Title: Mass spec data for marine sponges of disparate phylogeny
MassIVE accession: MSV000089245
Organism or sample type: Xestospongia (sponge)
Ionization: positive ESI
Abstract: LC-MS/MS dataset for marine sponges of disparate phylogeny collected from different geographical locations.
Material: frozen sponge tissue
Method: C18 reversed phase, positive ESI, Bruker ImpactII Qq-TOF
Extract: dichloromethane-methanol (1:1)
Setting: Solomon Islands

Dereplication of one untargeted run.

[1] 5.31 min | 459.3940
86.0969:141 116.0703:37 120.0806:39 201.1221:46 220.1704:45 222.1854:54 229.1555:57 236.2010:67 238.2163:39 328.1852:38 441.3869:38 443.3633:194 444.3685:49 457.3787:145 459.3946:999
Likely formula C29H50N2O2 ([M+H]+, ion C29H51N2O2+). (p = 0.85).
Ranked candidates for C29H50N2O2 [M+H]+: CC1CN2C3CCCCCC4OC5C(CCCCCC(C1=O)C2CCC3)CCCN5CC4C (in silico) 0.08; CC12CC(N3CCCCC3)C(O)CC1CCC1C2CCC2(C)C(O)C(N3CCCCC3)CC12 0.06; CC1CN2CCCC3CCCCCCC4CCN5CCCC(=C5O4)CCCCCCC1OC32 (in silico) 0.03; something else 0.83
Fragment ions: 86.0969 C5H12N+; 116.0703 C5H10NO2+; 220.1704 C14H22NO+; 222.1854 C14H24NO+; 236.2010 C15H26NO+; 238.2163 C15H28NO+; 441.3869 C29H49N2O+ (H2O lost); 443.3633 C28H47N2O2+ (CH4 lost); 459.3946 C29H51N2O2+ precursor

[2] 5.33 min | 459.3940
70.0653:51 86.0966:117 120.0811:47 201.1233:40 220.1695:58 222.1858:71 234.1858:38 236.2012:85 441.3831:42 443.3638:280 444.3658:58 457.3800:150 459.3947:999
Likely formula C29H50N2O2 ([M+H]+, ion C29H51N2O2+). (p = 0.86).
Ranked candidates for C29H50N2O2 [M+H]+: CC1CN2C3CCCCCC4OC5C(CCCCCC(C1=O)C2CCC3)CCCN5CC4C (in silico) 0.08; CC12CC(N3CCCCC3)C(O)CC1CCC1C2CCC2(C)C(O)C(N3CCCCC3)CC12 0.06; CC1CN2CCCC3CCCCCCC4CCN5CCCC(=C5O4)CCCCCCC1OC32 (in silico) 0.03; something else 0.83
Fragment ions: 70.0653 C4H8N+; 86.0966 C5H12N+; 220.1695 C14H22NO+; 222.1858 C14H24NO+; 234.1858 C15H24NO+; 236.2012 C15H26NO+; 441.3831 C29H49N2O+ (H2O lost); 443.3638 C28H47N2O2+ (CH4 lost); 459.3947 C29H51N2O2+ precursor

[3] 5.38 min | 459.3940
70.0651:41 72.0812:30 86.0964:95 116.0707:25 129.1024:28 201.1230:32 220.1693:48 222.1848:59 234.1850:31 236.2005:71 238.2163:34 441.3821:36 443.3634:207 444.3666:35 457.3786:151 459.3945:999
Likely formula C29H50N2O2 ([M+H]+, ion C29H51N2O2+). (p = 0.86).
Ranked candidates for C29H50N2O2 [M+H]+: CC1CN2C3CCCCCC4OC5C(CCCCCC(C1=O)C2CCC3)CCCN5CC4C (in silico) 0.08; CC12CC(N3CCCCC3)C(O)CC1CCC1C2CCC2(C)C(O)C(N3CCCCC3)CC12 0.06; CC1CN2CCCC3CCCCCCC4CCN5CCCC(=C5O4)CCCCCCC1OC32 (in silico) 0.03; something else 0.83
Fragment ions: 70.0651 C4H8N+; 72.0812 C4H10N+; 86.0964 C5H12N+; 116.0707 C5H10NO2+; 129.1024 C6H13N2O+; 220.1693 C14H22NO+; 222.1848 C14H24NO+; 234.1850 C15H24NO+; 236.2005 C15H26NO+; 238.2163 C15H28NO+; 441.3821 C29H49N2O+ (H2O lost); 443.3634 C28H47N2O2+ (CH4 lost); 459.3945 C29H51N2O2+ precursor
